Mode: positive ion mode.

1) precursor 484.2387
82.066: 3 "C5H8N+" / 84.081: 4 "C5H10N+" / 86.061: 2 / 100.076: 24 "C5H10NO+" / 102.092: 11 "C5H12NO+" / 117.055: 72 "C5H9O3+" /
126.092: 2 / 128.071: 31 "C6H10NO2+" / 130.086: 5 "C6H12NO2+" / 132.065: 3 / 146.081: 31 "C6H12NO3+" / 158.081: 2 /
160.097: 5 "C7H14NO3+" / 161.081: 2 / 172.097: 5 "C8H14NO3+" / 174.113: 5 "C8H16NO3+" / 190.107: 11 "C8H16NO4+" / 218.103: 12 "C9H16NO5+" /
218.138: 6 "C10H20NO4+" / 234.134: 20 "C10H20NO5+" / 260.149: 5 "C12H22NO5+" / 262.129: 20 "C11H20NO6+" / 262.165: 7 "C12H24NO5+" / 278.124: 5 "C11H20NO7+" /
278.160: 20 "C12H24NO6+" / 292.139: 5 "C12H22NO7+ (loss of C8H16O5)" / 304.176: 2 / 306.155: 37 "C13H24NO7+ (loss of C7H14O5)" / 322.150: 3 / 322.186: 5 "C14H28NO7+ (loss of C6H10O5)" /
336.165: 3 / 350.181: 9 "C15H28NO8+ (loss of C5H10O4)" / 394.208: 2 / 410.239: 3 / 438.233: 63 "C19H36NO10+ (loss of CH2O2)" / 484.239: 100 "C20H38NO12+ precursor"
ID: Ion C20H38NO12+, likely [M+H]+ of C20H37NO12; structure open. Class: Carboxylic acids and derivatives. Confidence 0.96. Retention 4.0 min.

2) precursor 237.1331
91.055: 3 / 92.058: 3 / 101.060: 4 "C5H9O2+ (loss of C5H12O4)" / 103.076: 48 "C5H11O2+ (loss of C5H10O4)" / 117.055: 100 "C5H9O3+ (loss of C5H12O3)" / 205.134: 2
ID: Ion C10H21O6+, likely [M+H]+ of C10H20O6; structure open. Class: Carboxylic acids and derivatives. Confidence 0.98. Retention 4.1 min.
Ranked candidates for C10H20O6 [M+H]+: methyl 2-[2-[2-(2-methoxyethoxy)ethoxy]ethoxy]acetate, COCCOCCOCCOCC(=O)OC 0.39; 2-[2-(2-methoxyethoxy)ethoxy]ethyl 2-methoxyacetate, COCCOCCOCCOC(=O)COC 0.24; not listed 0.37

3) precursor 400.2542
83.050: 5 "C5H7O+" / 85.029: 8 "C4H5O2+" / 87.045: 11 "C4H7O2+" / 89.060: 31 "C4H9O2+" / 95.050: 5 "C6H7O+" / 99.045: 10 "C5H7O2+" /
101.060: 7 "C5H9O2+" / 103.039: 14 "C4H7O3+" / 103.075: 5 "C5H11O2+" / 109.065: 6 "C7H9O+" / 111.044: 6 "C6H7O2+" / 117.055: 100 "C5H9O3+" /
119.086: 5 "C9H11+" / 127.039: 6 "C6H7O3+" / 131.071: 6 "C6H11O3+" / 133.086: 30 "C6H13O3+" / 155.034: 13 "C7H7O4+" / 159.080: 5 "C11H11O+" /
161.081: 13 "C7H13O4+" / 177.112: 8 "C8H17O4+" / 245.117: 5 / 259.098: 5 / 287.128: 6 / 301.143: 9 /
319.118: 8 / 319.154: 9 / 329.139: 7 / 337.128: 9 / 347.112: 8 / 347.149: 13 /
355.197: 28 "C15H31O9+ (loss of C2H7N)" / 365.123: 16 / 365.160: 14 / 383.128: 13 / 383.179: 8 / 400.253: 8 "C17H38NO9+ precursor"
ID: Ion C17H38NO9+, likely [M+NH4]+ of C17H34O9; structure open. Class: Carboxylic acids and derivatives. Confidence 0.94. Retention 4.2 min.
Ranked candidates for C17H34O9 [M+NH4]+: CCOC(=O)CCOCCOCCOCCOCCOCCOCCO 0.44; CCOCCOCCOCCOCCOCCOCCOCC(=O)OC 0.03; not listed 0.53

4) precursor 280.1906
101.060: 24 "C5H9O2+ (loss of C11H17NO)" / 107.049: 67 "C7H7O+ (loss of C9H19NO2)" / 113.060: 2 / 135.081: 100 "C9H11O+ (loss of C7H15NO2)" / 146.118: 58 "C7H16NO2+ (loss of C9H10O)" / 151.073: 2 /
191.118: 2 / 220.131: 2 / 248.127: 5 / 262.108: 5 / 262.144: 5 / 280.190: 85 "C16H26NO3+ precursor"
ID: Ion C16H26NO3+, likely [M+H]+ of C16H25NO3; structure open. Confidence 0.91. Retention 4.2 min.

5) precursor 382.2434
82.066: 2 "C5H8N+" / 83.050: 1 "C5H7O+" / 86.061: 8 "C4H8NO+" / 87.045: 1 "C4H7O2+" / 99.044: 1 "C5H7O2+" / 100.076: 9 "C5H10NO+" /
111.044: 1 "C6H7O2+" / 112.076: 1 "C6H10NO+" / 114.055: 1 "C5H8NO2+" / 117.055: 5 "C5H9O3+" / 118.087: 5 "C5H12NO2+" / 131.071: 1 "C6H11O3+" /
144.045: 1 "C9H6NO+" / 146.081: 24 "C6H12NO3+" / 158.118: 1 "C8H16NO2+" / 172.097: 9 "C8H14NO3+" / 176.128: 1 "C8H18NO3+" / 190.107: 17 "C8H16NO4+ (loss of C9H20O4)" /
208.118: 3 "C8H18NO5+ (loss of C9H18O3)" / 239.104: 1 / 248.149: 3 "C11H22NO5+ (loss of C6H14O3)" / 259.108: 3 / 266.160: 2 "C11H24NO6+ (loss of C6H12O2)" / 283.133: 1 /
292.212: 1 "C14H30NO5+ (loss of C3H6O3)" / 301.144: 1 / 310.222: 3 "C14H32NO6+ (loss of C3H4O2)" / 319.118: 1 / 329.139: 2 / 347.114: 2 /
347.150: 3 / 364.178: 1 / 364.231: 2 / 365.119: 2 / 365.165: 2 / 382.244: 100 "C17H36NO8+ precursor"
ID: The ion is C17H36NO8+. This ion alone may not settle the call. Confidence 0.93. Retention 4.2 min.

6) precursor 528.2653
82.066: 4 / 84.081: 6 "C5H10N+" / 86.097: 3 / 100.076: 27 "C5H10NO+" / 102.092: 15 "C5H12NO+" / 117.055: 100 "C5H9O3+" /
126.092: 4 "C7H12NO+" / 128.071: 36 "C6H10NO2+" / 130.087: 8 "C6H12NO2+" / 146.081: 5 "C6H12NO3+" / 146.118: 2 / 160.097: 2 /
161.081: 4 "C7H13O4+" / 172.097: 3 / 174.113: 2 / 190.107: 4 "C8H16NO4+" / 218.103: 4 / 218.138: 3 /
234.133: 7 "C10H20NO5+" / 246.134: 2 / 260.150: 5 "C12H22NO5+" / 262.129: 4 "C11H20NO6+" / 262.165: 10 "C12H24NO5+" / 278.160: 24 "C12H24NO6+" /
304.176: 6 "C14H26NO6+" / 306.155: 42 "C13H24NO7+" / 306.190: 5 "C14H28NO6+" / 322.186: 17 "C14H28NO7+" / 350.181: 33 "C15H28NO8+ (loss of C7H14O5)" / 454.266: 3 /
482.260: 81 "C21H40NO11+ (loss of CH2O2)" / 528.265: 83 "C22H42NO13+ precursor"
ID: Ion C22H42NO13+, likely [M+H]+ of C22H41NO13; structure open. Class: Carboxylic acids and derivatives. Confidence 0.97. Retention 4.3 min.

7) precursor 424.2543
82.066: 2 "C5H8N+" / 86.061: 4 "C4H8NO+" / 87.045: 1 / 97.065: 2 "C6H9O+" / 100.076: 2 "C5H10NO+" / 101.060: 1 /
103.039: 2 "C4H7O3+" / 112.076: 1 / 113.060: 1 / 115.076: 3 "C6H11O2+" / 117.055: 9 "C5H9O3+" / 126.092: 1 /
132.066: 9 "C5H10NO3+" / 146.081: 37 "C6H12NO3+" / 158.081: 4 "C7H12NO3+" / 160.097: 3 "C7H14NO3+" / 172.097: 7 "C8H14NO3+" / 174.113: 5 "C8H16NO3+" /
176.092: 4 "C7H14NO4+" / 188.092: 3 "C8H14NO4+" / 190.108: 2 "C8H16NO4+" / 206.102: 2 "C8H16NO5+" / 214.107: 2 "C10H16NO4+" / 232.118: 1 /
234.134: 1 / 246.134: 16 "C11H20NO5+ (loss of C8H18O4)" / 290.161: 1 / 334.186: 1 / 350.181: 14 "C15H28NO8+ (loss of C4H10O)" / 389.116: 1 /
389.166: 2 / 392.190: 3 / 406.245: 8 "C19H36NO8+ (loss of H2O)" / 407.135: 2 / 407.181: 1 / 424.257: 100 "C19H38NO9+ precursor"
ID: Best ion formula, uncertain: C19H38NO9+. This ion alone may not settle the call. Confidence 0.70. Retention 4.3 min.

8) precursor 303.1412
163.072: 47 / 177.088: 5 / 195.099: 15 "C9H16NaO3+ (loss of C3H8O4)" / 207.099: 3 / 209.114: 3 "C10H18NaO3+ (loss of C2H6O4)" / 239.125: 12 "C11H20NaO4+ (loss of CH2O2 + H2O)" /
271.151: 2 / 303.141: 100 "C12H24NaO7+ precursor"
ID: Ion C12H24NaO7+, likely [M+Na]+ of C12H24O7; structure open. This ion alone may not settle the call. Confidence 0.93. Retention 4.4 min.

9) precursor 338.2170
75.045: 14 "C3H7O2+" / 87.081: 2 / 97.065: 22 "C6H9O+" / 113.060: 23 "C6H9O2+" / 115.076: 100 "C6H11O2+" / 131.070: 12 "C6H11O3+" /
171.102: 4 "C9H15O3+ (loss of C6H17NO4)" / 187.096: 4 / 189.112: 4 / 245.138: 3 / 265.097: 3 / 266.104: 3 /
293.092: 4 / 338.214: 3 "C15H32NO7+ precursor"
ID: Ion C15H32NO7+, likely [M+NH4]+ of C15H28O7; structure open. Confidence 0.96. Retention 4.4 min.
Ranked candidates for C15H28O7 [M+NH4]+: 1,3-bis[(2,2-dimethyl-1,3-dioxan-5-yl)oxy]propan-2-ol, CC1(C)OCC(OCC(O)COC2COC(C)(C)OC2)CO1 0.20; 1,3-bis[(2,2-dimethyl-1,3-dioxolan-4-yl)methoxy]propan-2-ol, CC1(C)OCC(COCC(O)COCC2COC(C)(C)O2)O1 0.11; not listed 0.69

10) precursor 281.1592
89.060: 4 / 103.076: 39 "C5H11O2+ (loss of C7H14O5)" / 107.049: 2 / 117.055: 100 "C5H9O3+ (loss of C7H16O4)" / 135.080: 3 / 136.084: 2 /
147.102: 6 "C7H15O3+ (loss of C5H10O4)" / 161.081: 2 / 217.122: 3 / 245.116: 2 / 249.087: 2 / 249.123: 2 /
263.129: 3
ID: Ion C12H25O7+, likely [M+H]+ of C12H24O7; structure open. Confidence 0.98. Retention 4.4 min.
Ranked candidates for C12H24O7 [M+H]+: COCCOCCOCCOCCOCC(=O)OC 0.47; COCCOCCOCCOCCOC(=O)COC 0.04; not listed 0.49

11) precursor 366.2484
84.081: 5 "C5H10N+" / 86.097: 1 / 95.050: 1 / 97.065: 1 / 101.060: 1 / 102.055: 1 /
102.092: 31 "C5H12NO+" / 103.076: 2 "C5H11O2+" / 113.060: 1 / 115.076: 2 "C6H11O2+" / 120.102: 2 "C5H14NO2+" / 131.070: 5 "C6H11O3+" /
146.081: 1 / 148.060: 1 / 151.073: 1 / 160.133: 6 "C8H18NO2+" / 178.144: 2 "C8H20NO3+ (loss of C9H16O4)" / 209.092: 1 /
236.186: 1 / 268.116: 4 / 276.216: 1 / 294.227: 27 "C14H32NO5+ (loss of C3H4O2)" / 303.122: 1 / 331.118: 1 /
331.159: 2 / 334.171: 1 / 348.109: 2 / 348.146: 1 / 348.188: 2 / 348.238: 2 "C17H34NO6+ (loss of H2O)" /
349.129: 2 / 349.168: 1 / 366.249: 100 "C17H36NO7+ precursor"
ID: Best ion formula, uncertain: C17H36NO7+. Confidence 0.67. Retention 4.4 min.

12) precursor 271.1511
163.073: 13 / 165.088: 100 "C6H9N6+ (loss of C4H10O3)" / 195.099: 22 "C7H11N6O+ (loss of C3H8O2)"
ID: The ion is C10H19N6O3+. This ion alone may not settle the call. Confidence 0.91. Retention 4.5 min.

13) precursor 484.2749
86.061: 3 "C4H8NO+" / 88.076: 2 "C4H10NO+" / 100.076: 2 / 101.060: 1 / 112.076: 2 "C6H10NO+" / 117.055: 14 "C5H9O3+" /
130.086: 2 / 146.081: 5 "C6H12NO3+" / 160.097: 50 "C7H14NO3+" / 172.097: 4 "C8H14NO3+" / 186.112: 3 "C9H16NO3+" / 190.107: 1 /
204.123: 1 / 210.113: 1 / 218.139: 1 / 220.118: 1 / 248.113: 4 "C10H18NO6+" / 260.149: 1 /
278.160: 1 / 306.155: 11 "C13H24NO7+ (loss of C8H18O4)" / 332.170: 6 / 336.200: 1 / 350.181: 8 "C15H28NO8+ (loss of C6H14O3)" / 362.217: 2 "C17H32NO7+ (loss of C4H10O4)" /
380.227: 1 / 394.244: 3 "C18H36NO8+ (loss of C3H6O3)" / 412.254: 4 "C18H38NO9+ (loss of C3H4O2)" / 466.267: 3 / 484.275: 100 "C21H42NO11+ precursor"
ID: The ion is C21H42NO11+. Class: Carboxylic acids and derivatives. Confidence 0.91. Retention 4.5 min.

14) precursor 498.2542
82.066: 1 / 86.061: 3 "C4H8NO+" / 87.044: 2 / 100.076: 2 / 101.060: 2 / 112.076: 3 "C6H10NO+" /
117.055: 15 "C5H9O3+" / 146.081: 14 "C6H12NO3+" / 160.097: 55 "C7H14NO3+" / 163.073: 1 / 172.097: 5 "C8H14NO3+" / 186.112: 4 "C9H16NO3+" /
190.107: 2 / 195.099: 1 / 202.107: 1 / 204.123: 1 / 210.112: 1 / 228.123: 1 /
248.113: 1 / 274.129: 1 / 292.139: 10 "C12H22NO7+" / 306.154: 9 "C13H24NO7+ (loss of C8H16O5)" / 318.155: 3 "C14H24NO7+ (loss of C7H16O5)" / 332.171: 3 "C15H26NO7+ (loss of C6H14O5)" /
336.165: 5 "C14H26NO8+ (loss of C7H14O4)" / 350.181: 7 "C15H28NO8+ (loss of C6H12O4)" / 376.196: 2 "C17H30NO8+ (loss of C4H10O4)" / 394.207: 2 / 408.223: 5 "C18H34NO9+ (loss of C3H6O3)" / 426.233: 3 "C18H36NO10+ (loss of C3H4O2)" /
480.246: 4 / 498.254: 100 "C21H40NO12+ precursor"
ID: Best ion formula, uncertain: C21H40NO12+. Confidence 0.75. Retention 4.7 min.

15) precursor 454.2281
82.066: 3 "C5H8N+" / 86.061: 3 "C4H8NO+" / 87.045: 2 / 94.066: 1 / 96.081: 2 / 100.076: 2 /
101.060: 2 / 112.076: 6 "C6H10NO+" / 117.055: 20 "C5H9O3+" / 138.091: 2 "C8H12NO+" / 143.070: 1 / 146.081: 5 "C6H12NO3+" /
160.097: 56 "C7H14NO3+" / 172.097: 9 "C8H14NO3+" / 186.112: 5 "C9H16NO3+" / 190.107: 1 / 204.123: 1 / 210.112: 4 "C11H16NO3+" /
216.123: 3 "C10H18NO4+" / 228.123: 2 / 242.138: 1 / 248.112: 2 / 260.149: 1 / 276.144: 2 /
294.155: 1 / 306.154: 17 "C13H24NO7+ (loss of C6H12O4)" / 332.170: 18 "C15H26NO7+ (loss of C4H10O4)" / 350.181: 8 "C15H28NO8+ (loss of C4H8O3)" / 364.196: 7 "C16H30NO8+ (loss of C3H6O3)" / 436.218: 7 "C19H34NO10+ (loss of H2O)" /
454.228: 100 "C19H36NO11+ precursor"
ID: The ion is C19H36NO11+. Class: Carboxylic acids and derivatives. Confidence 0.91. Retention 4.7 min.

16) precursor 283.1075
104.050: 4 / 120.045: 3 / 132.044: 2 / 162.055: 2 / 177.088: 30 / 205.086: 2 /
205.122: 2 / 207.099: 3 / 219.137: 2 / 235.086: 17 "C15H11N2O+ (loss of CH4O2)" / 237.102: 15 "C15H13N2O+ (loss of CH2O2)" / 247.086: 11 "C16H11N2O+ (loss of 2 H2O)" /
247.130: 2 / 265.097: 100 "C16H13N2O2+ (loss of H2O)" / 283.108: 65 "C16H15N2O3+ precursor"
ID: Ion C16H15N2O3+, likely [M+H]+ of C16H14N2O3; structure open. Confidence 0.90. Retention 4.9 min.

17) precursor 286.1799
88.076: 4 "C4H10NO+ (loss of C14H14O)" / 91.055: 100 "C7H7+ (loss of C11H17NO2)" / 105.070: 3 / 178.123: 24 "C11H16NO+ (loss of C7H8O)" / 181.101: 14 "C14H13+ (loss of C4H11NO2)" / 194.117: 10 "C11H16NO2+ (loss of C7H8)" /
205.122: 2 / 223.133: 3 / 233.117: 3 / 251.128: 5 / 269.138: 3 / 286.180: 55 "C18H24NO2+ precursor"
ID: Ion C18H24NO2+, likely [M+H]+ of C18H23NO2; structure open. Class: Benzene and substituted derivatives. Confidence 0.94. Retention 5.0 min.
Ranked candidates for C18H23NO2 [M+H]+: 2-[benzyl(2-phenylmethoxyethyl)amino]ethanol, OCCN(CCOCc1ccccc1)Cc1ccccc1 0.18; not listed 0.82

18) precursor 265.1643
81.070: 3 / 87.045: 7 "C4H7O2+ (loss of C8H18O4)" / 91.039: 80 "C3H7O3+ (loss of C9H18O3)" / 99.081: 3 / 103.076: 3 / 105.070: 10 "C8H9+ (loss of C4H16O6)" /
107.086: 3 / 115.076: 4 "C6H11O2+ (loss of C6H14O4)" / 117.055: 16 "C5H9O3+ (loss of C7H16O3)" / 117.091: 36 "C6H13O2+ (loss of C6H12O4)" / 131.070: 100 "C6H11O3+ (loss of C6H14O3)" / 135.080: 3 /
141.091: 5 "C8H13O2+ (loss of C4H12O4)" / 145.086: 14 "C7H13O3+ (loss of C5H12O3)" / 145.101: 5 "C11H13+ (loss of CH12O6)" / 149.081: 39 "C6H13O4+ (loss of C6H12O2)" / 159.081: 4 / 159.117: 6 /
161.096: 4 / 173.096: 11 / 173.132: 3 / 177.091: 4 "C11H13O2+ (loss of CH12O4)" / 187.075: 3 / 187.111: 6 /
191.107: 4 / 201.127: 9 / 205.080: 8 / 205.121: 6 / 207.123: 3 / 219.101: 4 /
219.137: 7 / 229.122: 5 / 233.140: 4 / 247.063: 4 / 247.095: 3 / 247.131: 12
ID: Ion C12H25O6+, likely [M+H]+ of C12H24O6; structure open. Confidence 0.97. Retention 5.0 min.

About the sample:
Source given for the study: environmental samples
Acquired on: Q Exactive
Preparation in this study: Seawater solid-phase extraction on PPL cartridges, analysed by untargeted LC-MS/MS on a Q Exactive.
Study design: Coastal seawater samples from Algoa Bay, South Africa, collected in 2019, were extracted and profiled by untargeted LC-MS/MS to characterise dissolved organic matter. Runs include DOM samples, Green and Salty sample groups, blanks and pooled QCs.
Extract: PPL solid-phase extraction
Material: coastal sea water DOM
Project: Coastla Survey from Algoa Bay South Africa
